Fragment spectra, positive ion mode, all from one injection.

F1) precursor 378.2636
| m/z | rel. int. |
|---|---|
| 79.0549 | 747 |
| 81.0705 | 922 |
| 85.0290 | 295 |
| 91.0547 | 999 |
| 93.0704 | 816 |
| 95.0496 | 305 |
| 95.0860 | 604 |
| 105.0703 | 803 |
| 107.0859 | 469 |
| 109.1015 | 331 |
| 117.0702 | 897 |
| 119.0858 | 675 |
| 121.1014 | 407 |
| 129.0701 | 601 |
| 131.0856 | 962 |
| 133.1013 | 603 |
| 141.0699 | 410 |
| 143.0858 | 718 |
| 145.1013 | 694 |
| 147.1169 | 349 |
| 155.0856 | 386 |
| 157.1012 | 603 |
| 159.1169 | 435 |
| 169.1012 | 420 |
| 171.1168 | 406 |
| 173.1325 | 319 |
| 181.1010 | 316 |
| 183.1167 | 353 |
Likely formula C22H32O4 ([M+NH4]+, ion C22H36NO4+). Confidence 0.97. Eluted at 10.0 min.
Ranked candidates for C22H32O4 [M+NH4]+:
  Iloprost, CC#CCC(C)C(O)C=CC1C(O)CC2CC(=CCCCC(=O)O)CC21 (0.48)
  none of these (0.52)
Peaks:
  m/z 183.1167 C14H15+
  m/z 181.1010 C14H13+
  m/z 173.1325 C13H17+
  m/z 171.1168 C13H15+
  m/z 169.1012 C13H13+
  m/z 159.1169 C12H15+
  m/z 157.1012 C12H13+
  m/z 155.0856 C12H11+
  m/z 147.1169 C11H15+
  m/z 145.1013 C11H13+
  m/z 143.0858 C11H11+
  m/z 141.0699 C11H9+
  m/z 133.1013 C10H13+
  m/z 131.0856 C10H11+
  m/z 129.0701 C10H9+
  m/z 121.1014 C9H13+
  m/z 119.0858 C9H11+
  m/z 117.0702 C9H9+
  m/z 109.1015 C8H13+
  m/z 107.0859 C8H11+
  m/z 105.0703 C8H9+
  m/z 95.0860 C7H11+
  m/z 95.0496 C6H7O+
  m/z 93.0704 C7H9+
  m/z 91.0547 C7H7+
  m/z 85.0290 C4H5O2+
  m/z 81.0705 C6H9+
  m/z 79.0549 C6H7+

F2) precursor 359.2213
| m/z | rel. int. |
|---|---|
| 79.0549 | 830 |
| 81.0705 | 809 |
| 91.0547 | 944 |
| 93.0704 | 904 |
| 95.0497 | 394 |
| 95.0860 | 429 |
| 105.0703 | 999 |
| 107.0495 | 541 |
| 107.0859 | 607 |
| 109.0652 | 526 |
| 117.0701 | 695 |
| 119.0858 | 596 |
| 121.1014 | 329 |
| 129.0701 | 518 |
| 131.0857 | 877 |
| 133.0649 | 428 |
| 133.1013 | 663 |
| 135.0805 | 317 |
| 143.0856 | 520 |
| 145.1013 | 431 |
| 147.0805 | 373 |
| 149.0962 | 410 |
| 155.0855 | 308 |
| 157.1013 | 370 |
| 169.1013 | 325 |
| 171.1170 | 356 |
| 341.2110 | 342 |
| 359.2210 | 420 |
Likely formula C22H30O4 ([M+H]+, ion C22H31O4+). Confidence 0.95. Eluted at 10.0 min.
Ranked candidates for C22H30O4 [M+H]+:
  Canrenoic acid, CC12CCC(=O)C=C1C=CC1C2CCC2(C)C1CCC2(O)CCC(=O)O (0.24)
  13-epi-13-J4-NeuroP, CCC1C(=O)C=CC1C=CC(O)CC=CCC=CCC=CCCC(=O)O (0.04)
  none of these (0.72)
Peaks:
  m/z 359.2210 C22H31O4+ (precursor)
  m/z 341.2110 C22H29O3+ loss of H2O
  m/z 171.1170 C13H15+
  m/z 169.1013 C13H13+
  m/z 157.1013 C12H13+
  m/z 155.0855 C12H11+
  m/z 149.0962 C10H13O+
  m/z 147.0805 C10H11O+
  m/z 145.1013 C11H13+
  m/z 143.0856 C11H11+
  m/z 135.0805 C9H11O+
  m/z 133.1013 C10H13+
  m/z 133.0649 C9H9O+
  m/z 131.0857 C10H11+
  m/z 129.0701 C10H9+
  m/z 121.1014 C9H13+
  m/z 119.0858 C9H11+
  m/z 117.0701 C9H9+
  m/z 109.0652 C7H9O+
  m/z 107.0859 C8H11+
  m/z 107.0495 C7H7O+
  m/z 105.0703 C8H9+
  m/z 95.0860 C7H11+
  m/z 95.0497 C6H7O+
  m/z 93.0704 C7H9+
  m/z 91.0547 C7H7+
  m/z 81.0705 C6H9+
  m/z 79.0549 C6H7+

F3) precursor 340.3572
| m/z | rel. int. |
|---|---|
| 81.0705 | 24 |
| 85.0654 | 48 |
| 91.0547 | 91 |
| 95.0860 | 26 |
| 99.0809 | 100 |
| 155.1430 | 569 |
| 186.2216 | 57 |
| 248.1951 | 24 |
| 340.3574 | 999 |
Ion formula C22H46NO+; adduct and structure open. Confidence 0.99. Eluted at 10.1 min.
Peaks:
  m/z 340.3574 C22H46NO+ (precursor)
  m/z 186.2216 C12H28N+
  m/z 155.1430 C10H19O+
  m/z 99.0809 C6H11O+
  m/z 95.0860 C7H11+
  m/z 85.0654 C5H9O+
  m/z 81.0705 C6H9+

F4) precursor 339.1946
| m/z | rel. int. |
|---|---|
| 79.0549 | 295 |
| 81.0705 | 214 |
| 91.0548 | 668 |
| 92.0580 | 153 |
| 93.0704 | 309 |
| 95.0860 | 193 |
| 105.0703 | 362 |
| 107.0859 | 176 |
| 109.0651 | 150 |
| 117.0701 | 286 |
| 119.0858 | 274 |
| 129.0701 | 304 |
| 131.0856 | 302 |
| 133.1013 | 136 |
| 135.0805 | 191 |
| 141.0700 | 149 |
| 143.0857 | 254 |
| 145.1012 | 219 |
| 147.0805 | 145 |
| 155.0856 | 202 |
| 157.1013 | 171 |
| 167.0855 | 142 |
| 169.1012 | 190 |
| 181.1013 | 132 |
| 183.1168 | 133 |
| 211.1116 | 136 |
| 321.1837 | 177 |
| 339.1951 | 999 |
Ion formula C22H27O3+; adduct and structure open. Confidence 1.00. Eluted at 10.1 min.
Peaks:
  m/z 339.1951 C22H27O3+ (precursor)
  m/z 211.1116 C15H15O+
  m/z 183.1168 C14H15+
  m/z 181.1013 C14H13+
  m/z 169.1012 C13H13+
  m/z 167.0855 C13H11+
  m/z 157.1013 C12H13+
  m/z 155.0856 C12H11+
  m/z 147.0805 C10H11O+
  m/z 145.1012 C11H13+
  m/z 143.0857 C11H11+
  m/z 141.0700 C11H9+
  m/z 135.0805 C9H11O+
  m/z 133.1013 C10H13+
  m/z 131.0856 C10H11+
  m/z 129.0701 C10H9+
  m/z 119.0858 C9H11+
  m/z 117.0701 C9H9+
  m/z 109.0651 C7H9O+
  m/z 107.0859 C8H11+
  m/z 105.0703 C8H9+
  m/z 95.0860 C7H11+
  m/z 93.0704 C7H9+
  m/z 91.0548 C7H7+
  m/z 81.0705 C6H9+
  m/z 79.0549 C6H7+

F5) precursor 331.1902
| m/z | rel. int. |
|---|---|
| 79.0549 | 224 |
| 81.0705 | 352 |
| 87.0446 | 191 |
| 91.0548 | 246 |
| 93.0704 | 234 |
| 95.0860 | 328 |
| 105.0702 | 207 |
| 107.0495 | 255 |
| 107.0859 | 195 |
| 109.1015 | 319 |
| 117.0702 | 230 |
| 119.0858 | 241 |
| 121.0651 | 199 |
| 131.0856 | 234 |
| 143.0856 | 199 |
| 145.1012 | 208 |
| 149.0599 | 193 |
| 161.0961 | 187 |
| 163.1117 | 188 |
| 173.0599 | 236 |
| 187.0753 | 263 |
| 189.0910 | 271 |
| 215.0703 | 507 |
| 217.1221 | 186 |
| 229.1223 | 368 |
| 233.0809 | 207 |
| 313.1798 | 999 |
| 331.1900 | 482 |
Ion formula C20H27O4+; adduct and structure open. Confidence 0.99. Eluted at 10.1 min.
Peaks:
  m/z 331.1900 C20H27O4+ (precursor)
  m/z 313.1798 C20H25O3+ loss of H2O
  m/z 233.0809 C13H13O4+ loss of C7H14
  m/z 229.1223 C15H17O2+
  m/z 217.1221 C14H17O2+
  m/z 215.0703 C13H11O3+
  m/z 189.0910 C12H13O2+
  m/z 187.0753 C12H11O2+
  m/z 173.0599 C11H9O2+
  m/z 163.1117 C11H15O+
  m/z 161.0961 C11H13O+
  m/z 149.0599 C9H9O2+
  m/z 145.1012 C11H13+
  m/z 143.0856 C11H11+
  m/z 131.0856 C10H11+
  m/z 121.0651 C8H9O+
  m/z 119.0858 C9H11+
  m/z 117.0702 C9H9+
  m/z 109.1015 C8H13+
  m/z 107.0859 C8H11+
  m/z 107.0495 C7H7O+
  m/z 105.0702 C8H9+
  m/z 95.0860 C7H11+
  m/z 93.0704 C7H9+
  m/z 91.0548 C7H7+
  m/z 87.0446 C4H7O2+
  m/z 81.0705 C6H9+
  m/z 79.0549 C6H7+

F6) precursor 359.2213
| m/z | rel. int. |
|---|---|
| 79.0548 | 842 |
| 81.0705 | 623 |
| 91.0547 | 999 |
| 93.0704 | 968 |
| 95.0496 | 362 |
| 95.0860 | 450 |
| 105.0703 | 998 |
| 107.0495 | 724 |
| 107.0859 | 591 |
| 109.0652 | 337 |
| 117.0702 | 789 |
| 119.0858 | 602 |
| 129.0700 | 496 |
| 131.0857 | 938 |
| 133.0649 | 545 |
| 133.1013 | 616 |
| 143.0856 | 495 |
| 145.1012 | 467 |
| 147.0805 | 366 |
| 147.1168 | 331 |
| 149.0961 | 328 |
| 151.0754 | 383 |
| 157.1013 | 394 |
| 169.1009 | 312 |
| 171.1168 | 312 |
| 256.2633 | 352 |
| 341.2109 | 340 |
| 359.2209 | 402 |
Likely formula C22H30O4 ([M+H]+, ion C22H31O4+). Confidence 0.95. Eluted at 10.1 min.
Ranked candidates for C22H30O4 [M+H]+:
  Canrenoic acid, CC12CCC(=O)C=C1C=CC1C2CCC2(C)C1CCC2(O)CCC(=O)O (0.24)
  13-epi-13-J4-NeuroP, CCC1C(=O)C=CC1C=CC(O)CC=CCC=CCC=CCCC(=O)O (0.04)
  none of these (0.72)
Peaks:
  m/z 359.2209 C22H31O4+ (precursor)
  m/z 341.2109 C22H29O3+ loss of H2O
  m/z 171.1168 C13H15+
  m/z 169.1009 C13H13+
  m/z 157.1013 C12H13+
  m/z 151.0754 C9H11O2+
  m/z 149.0961 C10H13O+
  m/z 147.1168 C11H15+
  m/z 147.0805 C10H11O+
  m/z 145.1012 C11H13+
  m/z 143.0856 C11H11+
  m/z 133.1013 C10H13+
  m/z 133.0649 C9H9O+
  m/z 131.0857 C10H11+
  m/z 129.0700 C10H9+
  m/z 119.0858 C9H11+
  m/z 117.0702 C9H9+
  m/z 109.0652 C7H9O+
  m/z 107.0859 C8H11+
  m/z 107.0495 C7H7O+
  m/z 105.0703 C8H9+
  m/z 95.0860 C7H11+
  m/z 95.0496 C6H7O+
  m/z 93.0704 C7H9+
  m/z 91.0547 C7H7+
  m/z 81.0705 C6H9+
  m/z 79.0548 C6H7+

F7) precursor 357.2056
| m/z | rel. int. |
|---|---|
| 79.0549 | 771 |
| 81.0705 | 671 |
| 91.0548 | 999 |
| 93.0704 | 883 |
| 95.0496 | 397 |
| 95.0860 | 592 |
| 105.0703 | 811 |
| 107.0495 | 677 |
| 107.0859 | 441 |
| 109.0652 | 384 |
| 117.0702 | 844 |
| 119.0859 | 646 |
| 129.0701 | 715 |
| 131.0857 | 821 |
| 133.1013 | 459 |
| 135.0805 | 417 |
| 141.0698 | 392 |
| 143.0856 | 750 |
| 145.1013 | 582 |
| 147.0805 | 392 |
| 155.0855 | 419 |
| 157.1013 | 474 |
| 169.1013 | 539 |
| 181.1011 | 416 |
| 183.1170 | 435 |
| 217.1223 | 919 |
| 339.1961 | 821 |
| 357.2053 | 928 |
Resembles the [M+H]+ spectrum of Gestoden (C#CC1(O)C=CC2C3CC=C4CC(=O)CCC4C3CCC21CC, m/z 311.2006); the precursor differs by +CH2O2. Formula C22H28O4, [M+H]+. Treat the relationship as a lead only. Eluted at 10.2 min.
Peaks:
  m/z 357.2053 C22H29O4+ (precursor)
  m/z 339.1961 C22H27O3+ loss of H2O
  m/z 217.1223 C14H17O2+
  m/z 183.1170 C14H15+
  m/z 181.1011 C14H13+
  m/z 169.1013 C13H13+
  m/z 157.1013 C12H13+
  m/z 155.0855 C12H11+
  m/z 147.0805 C10H11O+
  m/z 145.1013 C11H13+
  m/z 143.0856 C11H11+
  m/z 141.0698 C11H9+
  m/z 135.0805 C9H11O+
  m/z 133.1013 C10H13+
  m/z 131.0857 C10H11+
  m/z 129.0701 C10H9+
  m/z 119.0859 C9H11+
  m/z 117.0702 C9H9+
  m/z 109.0652 C7H9O+
  m/z 107.0859 C8H11+
  m/z 107.0495 C7H7O+
  m/z 105.0703 C8H9+
  m/z 95.0860 C7H11+
  m/z 93.0704 C7H9+
  m/z 91.0548 C7H7+
  m/z 81.0705 C6H9+
  m/z 79.0549 C6H7+

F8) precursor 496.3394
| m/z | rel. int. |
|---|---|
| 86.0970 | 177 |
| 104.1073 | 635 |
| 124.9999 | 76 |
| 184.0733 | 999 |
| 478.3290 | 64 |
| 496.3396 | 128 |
LPC 16:0, C24H50NO7P, [M+H]+; lysophosphatidylcholine by its class-specific fragments. The spectrum gives chain length, not branching or attachment site. Eluted at 10.2 min.
Peaks:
  m/z 496.3396 C24H51NO7P+ (precursor)
  m/z 478.3290 C24H49NO6P+ loss of H2O
  m/z 184.0733 C5H15NO4P+
  m/z 124.9999 C2H6O4P+
  m/z 104.1073 C5H14NO+
  m/z 86.0970 C5H12N+

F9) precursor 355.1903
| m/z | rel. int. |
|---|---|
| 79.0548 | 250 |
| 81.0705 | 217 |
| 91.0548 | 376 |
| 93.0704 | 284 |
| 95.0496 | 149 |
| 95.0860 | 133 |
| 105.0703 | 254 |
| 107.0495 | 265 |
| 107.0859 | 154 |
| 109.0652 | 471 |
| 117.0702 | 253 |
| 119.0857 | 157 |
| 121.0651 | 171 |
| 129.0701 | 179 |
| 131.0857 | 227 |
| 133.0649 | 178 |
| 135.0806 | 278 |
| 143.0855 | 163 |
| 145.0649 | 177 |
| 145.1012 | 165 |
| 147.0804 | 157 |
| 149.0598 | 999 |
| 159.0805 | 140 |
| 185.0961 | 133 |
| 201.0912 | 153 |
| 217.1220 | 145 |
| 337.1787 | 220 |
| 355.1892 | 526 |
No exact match. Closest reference: Gestoden, C#CC1(O)C=CC2C3CC=C4CC(=O)CCC4C3CCC21CC ([M+H]+ 311.2006), shifted by +43.9898 (+CO2). That gives C22H26O4 ([M+H]+). The scaffold is a hypothesis. Eluted at 10.2 min.
Peaks:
  m/z 355.1892 C22H27O4+ (precursor)
  m/z 217.1220 C14H17O2+
  m/z 201.0912 C13H13O2+
  m/z 159.0805 C11H11O+
  m/z 149.0598 C9H9O2+
  m/z 147.0804 C10H11O+
  m/z 145.1012 C11H13+
  m/z 143.0855 C11H11+
  m/z 135.0806 C9H11O+
  m/z 133.0649 C9H9O+
  m/z 131.0857 C10H11+
  m/z 129.0701 C10H9+
  m/z 121.0651 C8H9O+
  m/z 119.0857 C9H11+
  m/z 117.0702 C9H9+
  m/z 109.0652 C7H9O+
  m/z 107.0859 C8H11+
  m/z 107.0495 C7H7O+
  m/z 105.0703 C8H9+
  m/z 95.0860 C7H11+
  m/z 93.0704 C7H9+
  m/z 91.0548 C7H7+
  m/z 81.0705 C6H9+
  m/z 79.0548 C6H7+

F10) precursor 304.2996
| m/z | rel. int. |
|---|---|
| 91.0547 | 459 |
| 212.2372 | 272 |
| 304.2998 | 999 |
Ion formula C21H38N+; adduct and structure open. Likely class: Benzene and substituted derivatives. Confidence 1.00. Eluted at 10.2 min.
Peaks:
  m/z 304.2998 C21H38N+ (precursor)
  m/z 212.2372 C14H30N+ loss of C7H8
  m/z 91.0547 C7H7+

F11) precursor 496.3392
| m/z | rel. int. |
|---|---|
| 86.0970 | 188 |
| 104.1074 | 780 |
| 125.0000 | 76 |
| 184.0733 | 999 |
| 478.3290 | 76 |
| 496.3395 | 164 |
[M+H]+ of LPC 16:0, C24H50NO7P (rule-based lipid annotation). Eluted at 10.3 min.
Peaks:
  m/z 496.3395 C24H51NO7P+ (precursor)
  m/z 478.3290 C24H49NO6P+ loss of H2O
  m/z 184.0733 C5H15NO4P+
  m/z 125.0000 C2H6O4P+
  m/z 104.1074 C5H14NO+
  m/z 86.0970 C5H12N+

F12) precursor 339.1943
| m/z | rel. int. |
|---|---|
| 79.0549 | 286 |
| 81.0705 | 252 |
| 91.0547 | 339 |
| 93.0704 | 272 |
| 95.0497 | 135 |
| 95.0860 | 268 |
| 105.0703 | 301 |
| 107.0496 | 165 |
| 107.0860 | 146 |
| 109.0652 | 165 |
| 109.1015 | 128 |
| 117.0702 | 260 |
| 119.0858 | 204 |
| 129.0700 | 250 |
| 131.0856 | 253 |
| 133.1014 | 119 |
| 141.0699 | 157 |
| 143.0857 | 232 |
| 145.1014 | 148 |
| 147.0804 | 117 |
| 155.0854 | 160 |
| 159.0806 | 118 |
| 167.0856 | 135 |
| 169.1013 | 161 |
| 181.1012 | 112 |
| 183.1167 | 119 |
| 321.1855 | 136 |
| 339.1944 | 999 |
Ion formula C22H27O3+; adduct and structure open. Confidence 1.00. Eluted at 10.3 min.
Peaks:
  m/z 339.1944 C22H27O3+ (precursor)
  m/z 321.1855 C22H25O2+ loss of H2O
  m/z 183.1167 C14H15+
  m/z 181.1012 C14H13+
  m/z 169.1013 C13H13+
  m/z 167.0856 C13H11+
  m/z 159.0806 C11H11O+
  m/z 155.0854 C12H11+
  m/z 147.0804 C10H11O+
  m/z 145.1014 C11H13+
  m/z 143.0857 C11H11+
  m/z 141.0699 C11H9+
  m/z 133.1014 C10H13+
  m/z 131.0856 C10H11+
  m/z 129.0700 C10H9+
  m/z 119.0858 C9H11+
  m/z 117.0702 C9H9+
  m/z 109.1015 C8H13+
  m/z 109.0652 C7H9O+
  m/z 107.0860 C8H11+
  m/z 107.0496 C7H7O+
  m/z 105.0703 C8H9+
  m/z 95.0860 C7H11+
  m/z 95.0497 C6H7O+
  m/z 93.0704 C7H9+
  m/z 91.0547 C7H7+
  m/z 81.0705 C6H9+
  m/z 79.0549 C6H7+

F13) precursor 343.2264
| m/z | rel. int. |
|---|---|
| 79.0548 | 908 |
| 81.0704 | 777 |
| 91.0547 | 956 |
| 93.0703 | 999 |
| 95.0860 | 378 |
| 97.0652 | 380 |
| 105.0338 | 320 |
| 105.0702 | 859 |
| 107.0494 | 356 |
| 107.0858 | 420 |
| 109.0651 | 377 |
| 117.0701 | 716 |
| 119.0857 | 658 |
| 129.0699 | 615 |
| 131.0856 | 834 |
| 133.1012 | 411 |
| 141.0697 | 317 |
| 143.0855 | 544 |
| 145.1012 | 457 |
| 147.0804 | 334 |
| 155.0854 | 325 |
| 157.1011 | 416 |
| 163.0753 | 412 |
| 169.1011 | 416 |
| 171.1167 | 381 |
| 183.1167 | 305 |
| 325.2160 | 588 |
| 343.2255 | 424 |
Ion formula C22H31O3+; adduct and structure open. Confidence 1.00. Eluted at 10.4 min.
Peaks:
  m/z 343.2255 C22H31O3+ (precursor)
  m/z 325.2160 C22H29O2+ loss of H2O
  m/z 183.1167 C14H15+
  m/z 171.1167 C13H15+
  m/z 169.1011 C13H13+
  m/z 163.0753 C10H11O2+
  m/z 157.1011 C12H13+
  m/z 155.0854 C12H11+
  m/z 147.0804 C10H11O+
  m/z 145.1012 C11H13+
  m/z 143.0855 C11H11+
  m/z 141.0697 C11H9+
  m/z 133.1012 C10H13+
  m/z 131.0856 C10H11+
  m/z 129.0699 C10H9+
  m/z 119.0857 C9H11+
  m/z 117.0701 C9H9+
  m/z 109.0651 C7H9O+
  m/z 107.0858 C8H11+
  m/z 107.0494 C7H7O+
  m/z 105.0702 C8H9+
  m/z 105.0338 C7H5O+
  m/z 97.0652 C6H9O+
  m/z 95.0860 C7H11+
  m/z 93.0703 C7H9+
  m/z 91.0547 C7H7+
  m/z 81.0704 C6H9+
  m/z 79.0548 C6H7+

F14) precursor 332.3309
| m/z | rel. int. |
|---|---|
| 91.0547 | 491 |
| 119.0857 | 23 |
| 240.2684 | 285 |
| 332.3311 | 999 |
Benzyl-dimethyl-tetradecylammonium, CCCCCCCCCCCCCC[N+](C)(C)Cc1ccccc1 or a close isomer (C23H42N, [M]+). Confidence 0.98. Eluted at 10.4 min.
Ranked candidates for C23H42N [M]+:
  Benzyl-dimethyl-tetradecylammonium, CCCCCCCCCCCCCC[N+](C)(C)Cc1ccccc1 (0.49)
  none of these (0.51)
Peaks:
  m/z 332.3311 C23H42N+ (precursor)
  m/z 240.2684 C16H34N+ loss of C7H8
  m/z 119.0857 C9H11+
  m/z 91.0547 C7H7+

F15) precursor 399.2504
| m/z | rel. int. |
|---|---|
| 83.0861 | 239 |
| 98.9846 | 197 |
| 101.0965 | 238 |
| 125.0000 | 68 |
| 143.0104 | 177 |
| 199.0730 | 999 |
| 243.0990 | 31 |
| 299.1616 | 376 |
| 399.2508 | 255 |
Putatively Tri(butoxyethyl)phosphate (C18H39O7P, [M+H]+): CCCCOCCOP(=O)(OCCOCCCC)OCCOCCCC. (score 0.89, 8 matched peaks). Eluted at 10.4 min.
Peaks:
  m/z 399.2508 C18H40O7P+ (precursor)
  m/z 299.1616 C12H28O6P+ (piece *OP(=O)(OCCOCCCC)OCCOCCCC)
  m/z 243.0990 C8H20O6P+
  m/z 199.0730 C6H16O5P+
  m/z 143.0104 C2H8O5P+
  m/z 125.0000 C2H6O4P+
  m/z 101.0965 C6H13O+ (piece *CCOCCCC)
  m/z 98.9846 H4O4P+
  m/z 83.0861 C6H11+

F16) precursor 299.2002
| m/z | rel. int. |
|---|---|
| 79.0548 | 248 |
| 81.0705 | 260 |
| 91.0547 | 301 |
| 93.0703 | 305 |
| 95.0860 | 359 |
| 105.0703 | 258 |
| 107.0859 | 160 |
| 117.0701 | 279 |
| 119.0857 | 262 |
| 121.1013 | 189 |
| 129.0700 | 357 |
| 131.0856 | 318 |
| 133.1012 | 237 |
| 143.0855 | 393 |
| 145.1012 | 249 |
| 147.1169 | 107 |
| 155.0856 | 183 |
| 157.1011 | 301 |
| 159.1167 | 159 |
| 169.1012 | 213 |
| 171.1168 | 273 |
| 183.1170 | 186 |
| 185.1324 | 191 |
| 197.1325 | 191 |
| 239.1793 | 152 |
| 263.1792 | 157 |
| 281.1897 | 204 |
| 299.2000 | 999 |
Ion formula C20H27O2+; adduct and structure open. Confidence 1.00. Eluted at 10.4 min.
Peaks:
  m/z 299.2000 C20H27O2+ (precursor)
  m/z 281.1897 C20H25O+ loss of H2O
  m/z 263.1792 C20H23+ loss of 2 H2O
  m/z 239.1793 C18H23+ loss of C2H4O2
  m/z 197.1325 C15H17+
  m/z 185.1324 C14H17+
  m/z 183.1170 C14H15+
  m/z 171.1168 C13H15+
  m/z 169.1012 C13H13+
  m/z 159.1167 C12H15+
  m/z 157.1011 C12H13+
  m/z 155.0856 C12H11+
  m/z 147.1169 C11H15+
  m/z 145.1012 C11H13+
  m/z 143.0855 C11H11+
  m/z 133.1012 C10H13+
  m/z 131.0856 C10H11+
  m/z 129.0700 C10H9+
  m/z 121.1013 C9H13+
  m/z 119.0857 C9H11+
  m/z 117.0701 C9H9+
  m/z 107.0859 C8H11+
  m/z 105.0703 C8H9+
  m/z 95.0860 C7H11+
  m/z 93.0703 C7H9+
  m/z 91.0547 C7H7+
  m/z 81.0705 C6H9+
  m/z 79.0548 C6H7+

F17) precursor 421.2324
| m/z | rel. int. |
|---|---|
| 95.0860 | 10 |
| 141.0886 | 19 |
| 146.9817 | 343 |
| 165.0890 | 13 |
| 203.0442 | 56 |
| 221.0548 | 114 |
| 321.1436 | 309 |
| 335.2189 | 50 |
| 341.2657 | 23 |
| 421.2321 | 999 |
Likely formula C18H39O7P ([M+Na]+, ion C18H39NaO7P+). Likely class: Organic phosphoric acids and derivatives. Confidence 0.98. Eluted at 10.5 min.
Ranked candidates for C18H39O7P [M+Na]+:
  Tri(butoxyethyl)phosphate, CCCCOCCOP(=O)(OCCOCCCC)OCCOCCCC (0.17)
  none of these (0.83)
Peaks:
  m/z 421.2321 C18H39NaO7P+ (precursor)
  m/z 321.1436 C12H27NaO6P+
  m/z 221.0548 C6H15NaO5P+
  m/z 203.0442 C6H13NaO4P+
  m/z 146.9817 C2H5NaO4P+
  m/z 141.0886 C6H14NaO2+

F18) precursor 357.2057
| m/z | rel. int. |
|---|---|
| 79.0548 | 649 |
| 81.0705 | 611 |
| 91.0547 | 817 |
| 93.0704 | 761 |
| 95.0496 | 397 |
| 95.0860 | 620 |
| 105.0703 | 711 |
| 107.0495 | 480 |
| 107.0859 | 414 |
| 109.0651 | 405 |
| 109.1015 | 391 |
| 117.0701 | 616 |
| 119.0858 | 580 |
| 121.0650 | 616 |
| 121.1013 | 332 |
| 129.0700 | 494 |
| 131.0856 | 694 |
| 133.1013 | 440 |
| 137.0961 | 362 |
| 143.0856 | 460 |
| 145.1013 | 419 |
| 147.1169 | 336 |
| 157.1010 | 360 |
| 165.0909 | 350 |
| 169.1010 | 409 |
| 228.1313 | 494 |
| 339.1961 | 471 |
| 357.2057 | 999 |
Ion formula C22H29O4+; adduct and structure open. Confidence 1.00. Eluted at 10.5 min.
Peaks:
  m/z 357.2057 C22H29O4+ (precursor)
  m/z 339.1961 C22H27O3+ loss of H2O
  m/z 169.1010 C13H13+
  m/z 165.0909 C10H13O2+
  m/z 157.1010 C12H13+
  m/z 147.1169 C11H15+
  m/z 145.1013 C11H13+
  m/z 143.0856 C11H11+
  m/z 137.0961 C9H13O+
  m/z 133.1013 C10H13+
  m/z 131.0856 C10H11+
  m/z 129.0700 C10H9+
  m/z 121.1013 C9H13+
  m/z 121.0650 C8H9O+
  m/z 119.0858 C9H11+
  m/z 117.0701 C9H9+
  m/z 109.1015 C8H13+
  m/z 109.0651 C7H9O+
  m/z 107.0859 C8H11+
  m/z 107.0495 C7H7O+
  m/z 105.0703 C8H9+
  m/z 95.0860 C7H11+
  m/z 95.0496 C6H7O+
  m/z 93.0704 C7H9+
  m/z 91.0547 C7H7+
  m/z 81.0705 C6H9+
  m/z 79.0548 C6H7+

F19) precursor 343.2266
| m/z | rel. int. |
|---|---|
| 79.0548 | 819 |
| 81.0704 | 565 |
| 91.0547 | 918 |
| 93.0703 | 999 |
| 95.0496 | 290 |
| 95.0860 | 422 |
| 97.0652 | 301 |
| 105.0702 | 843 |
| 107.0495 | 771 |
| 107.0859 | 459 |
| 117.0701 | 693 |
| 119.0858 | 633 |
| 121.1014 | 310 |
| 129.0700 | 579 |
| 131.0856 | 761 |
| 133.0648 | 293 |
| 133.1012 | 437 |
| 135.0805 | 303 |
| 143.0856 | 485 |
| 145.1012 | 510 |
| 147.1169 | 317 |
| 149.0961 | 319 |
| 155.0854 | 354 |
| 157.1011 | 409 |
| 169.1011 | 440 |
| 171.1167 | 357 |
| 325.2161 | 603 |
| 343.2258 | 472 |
Ion formula C22H31O3+; adduct and structure open. Confidence 1.00. Eluted at 10.5 min.
Peaks:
  m/z 343.2258 C22H31O3+ (precursor)
  m/z 325.2161 C22H29O2+ loss of H2O
  m/z 171.1167 C13H15+
  m/z 169.1011 C13H13+
  m/z 157.1011 C12H13+
  m/z 155.0854 C12H11+
  m/z 149.0961 C10H13O+
  m/z 147.1169 C11H15+
  m/z 145.1012 C11H13+
  m/z 143.0856 C11H11+
  m/z 135.0805 C9H11O+
  m/z 133.1012 C10H13+
  m/z 133.0648 C9H9O+
  m/z 131.0856 C10H11+
  m/z 129.0700 C10H9+
  m/z 121.1014 C9H13+
  m/z 119.0858 C9H11+
  m/z 117.0701 C9H9+
  m/z 107.0859 C8H11+
  m/z 107.0495 C7H7O+
  m/z 105.0702 C8H9+
  m/z 97.0652 C6H9O+
  m/z 95.0860 C7H11+
  m/z 95.0496 C6H7O+
  m/z 93.0703 C7H9+
  m/z 91.0547 C7H7+
  m/z 81.0704 C6H9+
  m/z 79.0548 C6H7+

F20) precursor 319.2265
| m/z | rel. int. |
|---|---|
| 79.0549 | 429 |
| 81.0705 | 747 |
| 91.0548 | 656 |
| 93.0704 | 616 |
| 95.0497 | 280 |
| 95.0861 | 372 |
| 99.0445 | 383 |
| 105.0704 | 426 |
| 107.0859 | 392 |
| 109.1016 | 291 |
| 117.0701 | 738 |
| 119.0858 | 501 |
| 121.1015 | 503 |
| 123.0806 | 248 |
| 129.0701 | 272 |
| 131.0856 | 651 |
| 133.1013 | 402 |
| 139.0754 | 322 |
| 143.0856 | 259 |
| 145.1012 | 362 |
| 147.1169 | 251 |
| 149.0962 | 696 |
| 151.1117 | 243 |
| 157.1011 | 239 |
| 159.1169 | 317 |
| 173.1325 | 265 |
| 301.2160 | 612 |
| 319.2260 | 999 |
Ion formula C20H31O3+; adduct and structure open. Confidence 1.00. Eluted at 10.5 min.
Peaks:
  m/z 319.2260 C20H31O3+ (precursor)
  m/z 301.2160 C20H29O2+ loss of H2O
  m/z 173.1325 C13H17+
  m/z 159.1169 C12H15+
  m/z 157.1011 C12H13+
  m/z 151.1117 C10H15O+
  m/z 149.0962 C10H13O+
  m/z 147.1169 C11H15+
  m/z 145.1012 C11H13+
  m/z 143.0856 C11H11+
  m/z 139.0754 C8H11O2+
  m/z 133.1013 C10H13+
  m/z 131.0856 C10H11+
  m/z 129.0701 C10H9+
  m/z 123.0806 C8H11O+
  m/z 121.1015 C9H13+
  m/z 119.0858 C9H11+
  m/z 117.0701 C9H9+
  m/z 109.1016 C8H13+
  m/z 107.0859 C8H11+
  m/z 105.0704 C8H9+
  m/z 99.0445 C5H7O2+
  m/z 95.0861 C7H11+
  m/z 95.0497 C6H7O+
  m/z 93.0704 C7H9+
  m/z 91.0548 C7H7+
  m/z 81.0705 C6H9+
  m/z 79.0549 C6H7+

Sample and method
Study organism: Lingulodinium
Acquired on: Q Exactive
Setting: coastal pier, red tide bloom
Method: positive mode
Material: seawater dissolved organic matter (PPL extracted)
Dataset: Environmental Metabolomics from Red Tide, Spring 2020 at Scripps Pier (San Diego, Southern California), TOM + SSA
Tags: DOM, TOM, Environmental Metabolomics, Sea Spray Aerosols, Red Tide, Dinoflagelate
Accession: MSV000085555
